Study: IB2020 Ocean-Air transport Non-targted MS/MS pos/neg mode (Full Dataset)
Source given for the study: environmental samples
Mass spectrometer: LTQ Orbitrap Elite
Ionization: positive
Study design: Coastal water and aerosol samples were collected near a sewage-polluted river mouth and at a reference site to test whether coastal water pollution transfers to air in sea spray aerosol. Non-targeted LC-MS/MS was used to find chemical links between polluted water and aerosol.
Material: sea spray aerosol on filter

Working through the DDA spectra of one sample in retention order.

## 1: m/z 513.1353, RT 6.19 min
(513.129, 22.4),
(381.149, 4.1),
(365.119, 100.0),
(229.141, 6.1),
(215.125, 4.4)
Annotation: The ion is C24H26NaO11+. Class: Carboxylic acids and derivatives. Confidence 0.94.
Assigned peaks: 365.119: C16H22NaO8+; 513.129: precursor

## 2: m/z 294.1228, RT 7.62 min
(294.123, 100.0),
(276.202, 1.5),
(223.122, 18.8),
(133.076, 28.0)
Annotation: C17H16N3O2+; most likely C17H15N3O2 as [M+H]+. No structure assigned. Confidence 0.96.
Assigned peaks: 133.076: C8H9N2+; 223.122: C15H15N2+ loss of C2HNO2; 294.123: precursor

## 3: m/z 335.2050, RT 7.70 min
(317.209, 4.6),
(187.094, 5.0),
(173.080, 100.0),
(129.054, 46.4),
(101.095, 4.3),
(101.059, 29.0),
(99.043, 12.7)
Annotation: C16H31O7+; most likely C16H30O7 as [M+H]+. No structure assigned. Confidence 0.97.
Assigned peaks: 99.043: C5H7O2+; 101.059: C5H9O2+; 101.095: C6H13O+; 129.054: C6H9O3+; 173.080: C8H13O4+
Ranked candidates for C16H30O7 [M+H]+: CCCCOCCOCCOCCOC(=O)CCCC(=O)OC (in silico) (15%); none of these (85%)

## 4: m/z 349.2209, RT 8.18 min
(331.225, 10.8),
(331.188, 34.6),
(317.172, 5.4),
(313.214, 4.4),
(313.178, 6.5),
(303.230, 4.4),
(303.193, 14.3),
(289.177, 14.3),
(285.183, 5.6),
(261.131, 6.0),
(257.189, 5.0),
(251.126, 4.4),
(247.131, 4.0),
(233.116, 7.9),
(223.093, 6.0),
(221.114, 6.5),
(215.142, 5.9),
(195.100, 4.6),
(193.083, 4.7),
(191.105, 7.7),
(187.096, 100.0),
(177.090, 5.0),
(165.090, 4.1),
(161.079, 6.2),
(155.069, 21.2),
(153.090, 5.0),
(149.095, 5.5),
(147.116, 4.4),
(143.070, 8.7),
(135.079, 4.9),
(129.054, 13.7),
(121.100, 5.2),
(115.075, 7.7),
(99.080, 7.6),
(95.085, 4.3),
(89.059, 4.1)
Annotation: The ion is C17H33O7+. This ion alone may not settle the call. Confidence 0.96.
Assigned peaks: 89.059: C4H9O2+; 95.085: C7H11+; 99.080: C6H11O+; 115.075: C6H11O2+; 121.100: C9H13+; 129.054: C6H9O3+; 135.079: C9H11O+; 143.070: C7H11O3+; 147.116: C11H15+; 149.095: C10H13O+; 153.090: C9H13O2+; 155.069: C8H11O3+; 165.090: C10H13O2+; 177.090: C11H13O2+; 187.096: C9H15O4+; 215.142: C15H19O+; 233.116: C14H17O3+; 251.126: C14H19O4+ loss of C3H14O3; 261.131: C12H21O6+ loss of C5H12O

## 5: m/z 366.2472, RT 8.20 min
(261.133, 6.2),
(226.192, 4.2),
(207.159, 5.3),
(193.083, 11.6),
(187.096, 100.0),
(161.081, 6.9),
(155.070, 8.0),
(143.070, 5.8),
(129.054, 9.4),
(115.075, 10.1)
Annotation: C17H36NO7+; most likely C17H32O7 as [M+NH4]+. No structure assigned. Confidence 0.95.
Assigned peaks: 115.075: C6H11O2+; 129.054: C6H9O3+; 143.070: C7H11O3+; 155.070: C8H11O3+; 161.081: C7H13O4+; 187.096: C9H15O4+; 207.159: C10H23O4+
Ranked candidates for C17H32O7 [M+NH4]+: CCCCOCCOCCOCCOC(=O)CCCCC(=O)OC (in silico) (15%); none of these (85%)

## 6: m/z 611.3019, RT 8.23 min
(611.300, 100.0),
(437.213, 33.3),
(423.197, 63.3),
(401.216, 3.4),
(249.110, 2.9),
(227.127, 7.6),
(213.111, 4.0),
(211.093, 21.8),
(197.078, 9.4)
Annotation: The ion is C29H48NaO12+. Class: Glycerolipids. Confidence 0.98.
Assigned peaks: 197.078: C8H14NaO4+; 211.093: C9H16NaO4+; 213.111: C11H17O4+; 227.127: C12H19O4+; 401.216: C20H33O8+; 423.197: C20H32NaO8+; 437.213: C21H34NaO8+; 611.300: precursor

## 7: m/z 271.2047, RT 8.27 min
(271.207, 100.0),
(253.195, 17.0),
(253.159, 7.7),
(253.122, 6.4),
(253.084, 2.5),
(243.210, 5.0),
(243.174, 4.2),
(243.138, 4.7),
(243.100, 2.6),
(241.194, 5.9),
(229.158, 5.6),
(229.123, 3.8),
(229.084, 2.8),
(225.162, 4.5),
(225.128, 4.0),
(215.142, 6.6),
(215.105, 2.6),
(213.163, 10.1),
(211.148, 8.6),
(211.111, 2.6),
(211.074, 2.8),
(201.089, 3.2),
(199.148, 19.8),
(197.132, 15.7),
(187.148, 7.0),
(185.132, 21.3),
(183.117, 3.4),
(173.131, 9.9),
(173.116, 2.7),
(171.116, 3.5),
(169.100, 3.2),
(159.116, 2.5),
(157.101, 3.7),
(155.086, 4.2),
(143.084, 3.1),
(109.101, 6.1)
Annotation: Unassigned.

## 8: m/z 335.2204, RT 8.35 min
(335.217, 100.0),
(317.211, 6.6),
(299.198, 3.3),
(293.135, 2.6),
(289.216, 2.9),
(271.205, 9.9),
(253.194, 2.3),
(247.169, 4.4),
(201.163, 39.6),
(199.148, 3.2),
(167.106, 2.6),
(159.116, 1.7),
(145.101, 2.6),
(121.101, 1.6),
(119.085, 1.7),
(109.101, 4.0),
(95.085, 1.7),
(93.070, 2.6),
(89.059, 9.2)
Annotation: Not annotated.

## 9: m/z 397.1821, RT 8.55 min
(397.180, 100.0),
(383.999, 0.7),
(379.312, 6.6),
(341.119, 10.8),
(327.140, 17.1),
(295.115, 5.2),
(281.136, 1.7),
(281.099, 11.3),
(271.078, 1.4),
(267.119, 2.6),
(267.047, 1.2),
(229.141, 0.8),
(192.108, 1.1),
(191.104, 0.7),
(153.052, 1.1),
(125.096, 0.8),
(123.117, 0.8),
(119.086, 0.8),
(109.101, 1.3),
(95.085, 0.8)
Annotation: C18H30NaO8+; most likely C18H30O8 as [M+Na]+. No structure assigned. Class: Carboxylic acids and derivatives. Confidence 0.99.
Assigned peaks: 95.085: C7H11+; 109.101: C8H13+; 119.086: C9H11+; 123.117: C9H15+; 125.096: C8H13O+; 153.052: C6H10NaO3+; 191.104: C10H16NaO2+; 229.141: C10H22NaO4+; 267.047: C10H12NaO7+; 267.119: C12H20NaO5+; 271.078: C10H16NaO7+; 281.099: C12H18NaO6+; 281.136: C13H22NaO5+; 295.115: C13H20NaO6+; 327.140: C14H24NaO7+ loss of C4H6O; 341.119: C14H22NaO8+ loss of C4H8; 397.180: precursor

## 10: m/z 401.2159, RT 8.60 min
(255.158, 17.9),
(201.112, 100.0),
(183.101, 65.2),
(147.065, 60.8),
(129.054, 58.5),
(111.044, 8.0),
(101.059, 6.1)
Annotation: The ion is C20H33O8+. Class: Carboxylic acids and derivatives. Confidence 1.00.
Assigned peaks: 101.059: C5H9O2+; 111.044: C6H7O2+; 129.054: C6H9O3+; 147.065: C6H11O4+; 183.101: C10H15O3+; 201.112: C10H17O4+; 255.158: C14H23O4+

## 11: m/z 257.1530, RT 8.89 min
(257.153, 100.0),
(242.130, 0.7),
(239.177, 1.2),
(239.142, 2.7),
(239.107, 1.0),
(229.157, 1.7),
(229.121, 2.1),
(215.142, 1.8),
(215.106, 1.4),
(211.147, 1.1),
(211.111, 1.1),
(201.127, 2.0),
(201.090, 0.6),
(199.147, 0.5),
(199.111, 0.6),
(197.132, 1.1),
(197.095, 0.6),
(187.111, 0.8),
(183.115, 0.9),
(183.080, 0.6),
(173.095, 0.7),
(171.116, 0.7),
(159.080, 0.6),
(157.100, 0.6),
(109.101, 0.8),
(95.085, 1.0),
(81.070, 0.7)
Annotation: The ion is C17H21O2+. Confidence 0.99.
Assigned peaks: 81.070: C6H9+; 95.085: C7H11+; 109.101: C8H13+; 157.100: C12H13+; 159.080: C11H11O+ loss of C6H10O; 171.116: C13H15+ loss of C4H6O2; 173.095: C12H13O+ loss of C5H8O; 183.080: C13H11O+ loss of C4H10O; 183.115: C14H15+ loss of C3H6O2; 187.111: C13H15O+ loss of C4H6O; 197.095: C14H13O+ loss of C3H8O; 197.132: C15H17+ loss of C2H4O2; 199.111: C14H15O+ loss of C3H6O; 199.147: C15H19+ loss of C2H2O2; 201.090: C13H13O2+ loss of C4H8; 201.127: C14H17O+ loss of C3H4O; 211.111: C15H15O+ loss of C2H6O; 211.147: C16H19+ loss of CH2O2; 215.106: C14H15O2+ loss of C3H6; 215.142: C15H19O+ loss of C2H2O; 229.121: C15H17O2+ loss of C2H4; 229.157: C16H21O+ loss of CO; 239.142: C17H19O+ loss of H2O; 242.130: C16H18O2+•; 257.153: precursor

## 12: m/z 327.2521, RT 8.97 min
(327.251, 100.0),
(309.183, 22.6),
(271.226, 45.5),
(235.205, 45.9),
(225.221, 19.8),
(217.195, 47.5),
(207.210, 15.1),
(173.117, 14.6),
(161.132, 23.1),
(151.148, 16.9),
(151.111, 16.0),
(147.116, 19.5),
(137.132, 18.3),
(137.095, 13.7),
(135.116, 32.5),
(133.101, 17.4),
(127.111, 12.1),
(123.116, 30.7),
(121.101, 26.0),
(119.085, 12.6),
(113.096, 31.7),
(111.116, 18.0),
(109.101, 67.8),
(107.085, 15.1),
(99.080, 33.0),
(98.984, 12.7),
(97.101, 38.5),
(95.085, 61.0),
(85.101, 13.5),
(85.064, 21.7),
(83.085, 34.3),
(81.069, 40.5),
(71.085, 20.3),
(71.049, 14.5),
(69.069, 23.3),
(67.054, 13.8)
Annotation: The ion is C19H35O4+. Confidence 1.00.
Assigned peaks: 67.054: C5H7+; 69.069: C5H9+; 71.049: C4H7O+; 71.085: C5H11+; 81.069: C6H9+; 83.085: C6H11+; 85.064: C5H9O+; 85.101: C6H13+; 95.085: C7H11+; 97.101: C7H13+; 99.080: C6H11O+; 107.085: C8H11+; 109.101: C8H13+; 111.116: C8H15+; 113.096: C7H13O+; 119.085: C9H11+; 121.101: C9H13+; 123.116: C9H15+; 127.111: C8H15O+; 133.101: C10H13+; 135.116: C10H15+; 137.095: C9H13O+; 137.132: C10H17+; 147.116: C11H15+; 151.111: C10H15O+; 151.148: C11H19+; 161.132: C12H17+; 173.117: C9H17O3+; 207.210: C15H27+; 217.195: C16H25+; 225.221: C15H29O+; 235.205: C16H27O+ loss of C3H8O3; 271.226: C16H31O3+ loss of C3H4O; 327.251: precursor

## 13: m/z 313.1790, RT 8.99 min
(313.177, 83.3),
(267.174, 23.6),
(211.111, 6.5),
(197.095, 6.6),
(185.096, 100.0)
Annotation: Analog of 1,4a-dimethyl-9-oxo-7-propan-2-yl-3,4,10,10a-tetrahydro-2H-phenanthrene-1-carboxylic acid (CC(C)c1ccc2c(c1)C(=O)CC1C(C)(C(=O)O)CCCC21C); mass difference -2.0157, -H2. (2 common, 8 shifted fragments) That gives C20H24O3 ([M+H]+). Likely change: two fewer hydrogens (one more ring or double bond). The link is tentative.
Assigned peaks: 185.096: C13H13O+; 197.095: C14H13O+; 211.111: C15H15O+; 267.174: C19H23O+ loss of CH2O2; 313.177: precursor

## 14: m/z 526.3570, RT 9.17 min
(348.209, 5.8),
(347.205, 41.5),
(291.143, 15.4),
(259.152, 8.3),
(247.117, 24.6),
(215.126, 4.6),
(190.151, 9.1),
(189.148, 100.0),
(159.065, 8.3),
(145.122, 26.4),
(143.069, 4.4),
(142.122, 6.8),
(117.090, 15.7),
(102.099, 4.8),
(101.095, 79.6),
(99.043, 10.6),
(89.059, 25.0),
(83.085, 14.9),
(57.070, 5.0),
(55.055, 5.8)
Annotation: C25H52NO10+; most likely C25H48O10 as [M+NH4]+. No structure assigned. Confidence 0.96.
Assigned peaks: 55.055: C4H7+; 57.070: C4H9+; 83.085: C6H11+; 89.059: C4H9O2+; 99.043: C5H7O2+; 101.095: C6H13O+; 117.090: C6H13O2+; 143.069: C7H11O3+; 145.122: C8H17O2+; 159.065: C7H11O4+; 189.148: C10H21O3+; 215.126: C11H19O4+; 247.117: C11H19O6+; 259.152: C13H23O5+
Ranked candidates for C25H48O10 [M+NH4]+: bis[2-[2-(2-butoxyethoxy)ethoxy]ethyl] pentanedioate, CCCCOCCOCCOCCOC(=O)CCCC(=O)OCCOCCOCCOCCCC (18%); none of these (82%)

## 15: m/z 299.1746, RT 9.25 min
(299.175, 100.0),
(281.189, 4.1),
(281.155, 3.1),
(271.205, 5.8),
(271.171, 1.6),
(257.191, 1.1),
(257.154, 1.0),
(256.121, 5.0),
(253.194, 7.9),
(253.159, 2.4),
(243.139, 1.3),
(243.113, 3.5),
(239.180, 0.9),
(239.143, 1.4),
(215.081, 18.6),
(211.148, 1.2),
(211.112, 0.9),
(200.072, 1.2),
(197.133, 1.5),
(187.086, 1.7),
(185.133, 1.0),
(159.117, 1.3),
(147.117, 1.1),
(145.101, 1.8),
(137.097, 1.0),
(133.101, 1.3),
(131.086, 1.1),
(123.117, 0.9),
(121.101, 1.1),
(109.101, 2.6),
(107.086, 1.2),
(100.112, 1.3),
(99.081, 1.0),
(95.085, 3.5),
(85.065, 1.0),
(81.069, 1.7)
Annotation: The ion is C18H23N2O2+. Confidence 0.93.
Assigned peaks: 81.069: C6H9+; 85.065: C5H9O+; 95.085: C7H11+; 99.081: C6H11O+; 100.112: C6H14N+; 107.086: C8H11+; 109.101: C8H13+; 121.101: C9H13+; 123.117: C9H15+; 131.086: C10H11+; 133.101: C10H13+; 145.101: C11H13+; 147.117: C11H15+; 159.117: C12H15+; 187.086: C11H11N2O+; 215.081: C12H11N2O2+ loss of C6H12; 239.143: C17H19O+ loss of CH4N2O; 256.121: C15H16N2O2+•; 299.175: precursor

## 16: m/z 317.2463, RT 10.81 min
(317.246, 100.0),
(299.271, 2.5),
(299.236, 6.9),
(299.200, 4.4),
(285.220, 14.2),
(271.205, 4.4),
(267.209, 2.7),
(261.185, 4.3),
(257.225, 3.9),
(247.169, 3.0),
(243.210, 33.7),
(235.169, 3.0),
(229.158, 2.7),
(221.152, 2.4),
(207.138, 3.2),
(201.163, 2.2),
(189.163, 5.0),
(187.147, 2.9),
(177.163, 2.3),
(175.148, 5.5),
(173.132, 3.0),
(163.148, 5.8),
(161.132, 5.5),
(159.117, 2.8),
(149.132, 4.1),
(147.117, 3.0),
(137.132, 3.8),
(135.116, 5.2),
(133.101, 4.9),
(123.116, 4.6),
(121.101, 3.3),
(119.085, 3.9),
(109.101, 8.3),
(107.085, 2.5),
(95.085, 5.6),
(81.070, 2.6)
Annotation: The ion is C21H33O2+. Confidence 1.00.
Assigned peaks: 81.070: C6H9+; 95.085: C7H11+; 107.085: C8H11+; 109.101: C8H13+; 119.085: C9H11+; 121.101: C9H13+; 123.116: C9H15+; 133.101: C10H13+; 135.116: C10H15+; 137.132: C10H17+; 147.117: C11H15+; 149.132: C11H17+; 159.117: C12H15+; 161.132: C12H17+; 163.148: C12H19+; 173.132: C13H17+; 175.148: C13H19+; 177.163: C13H21+; 187.147: C14H19+; 189.163: C14H21+; 201.163: C15H21+; 207.138: C13H19O2+; 221.152: C14H21O2+ loss of C7H12; 229.158: C16H21O+ loss of C5H12O; 235.169: C15H23O2+ loss of C6H10; 243.210: C18H27+ loss of C3H6O2; 247.169: C16H23O2+ loss of C5H10; 257.225: C19H29+ loss of C2H4O2; 267.209: C20H27+ loss of CH6O2; 271.205: C19H27O+ loss of C2H6O; 285.220: C20H29O+ loss of CH4O; 299.236: C21H31O+ loss of H2O; 317.246: precursor
